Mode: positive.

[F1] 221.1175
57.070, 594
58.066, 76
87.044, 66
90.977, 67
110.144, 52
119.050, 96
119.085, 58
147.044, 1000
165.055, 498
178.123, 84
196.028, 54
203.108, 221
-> The ion is C13H17O3+. Confidence 1.00. Retention 249 s.
Assigned peaks: 57.070: C4H9+; 87.044: C4H7O2+; 119.050: C8H7O+; 119.085: C9H11+; 147.044: C9H7O2+; 165.055: C9H9O3+; 203.108: C13H15O2+

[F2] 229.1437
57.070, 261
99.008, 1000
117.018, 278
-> Ion C12H21O4+, likely [M+H]+ of C12H20O4; structure open. Confidence 0.99. Retention 252 s.
Assigned peaks: 57.070: C4H9+; 99.008: C4H3O3+; 117.018: C4H5O4+
Candidates for C12H20O4 [M+H]+, with the chance of each: 30% bis(2-methylpropyl) (E)-but-2-enedioate, CC(C)COC(=O)C=CC(=O)OCC(C)C; 29% Dibutyl maleate, CCCCOC(=O)C=CC(=O)OCCCC; 5% bis(2-methylpropyl) 2-methylidenepropanedioate, C=C(C(=O)OCC(C)C)C(=O)OCC(C)C; 36% something else

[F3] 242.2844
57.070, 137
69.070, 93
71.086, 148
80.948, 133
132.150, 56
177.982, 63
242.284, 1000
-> The ion is C16H36N+. Confidence 1.00. Retention 255 s.
Assigned peaks: 57.070: C4H9+; 69.070: C5H9+; 71.086: C5H11+; 242.284: C16H36N+ (precursor)

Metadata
MS platform: Q Exactive
Method: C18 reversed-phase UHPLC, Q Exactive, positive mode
Run type: blank
Title: EMP 500 Metabolomics
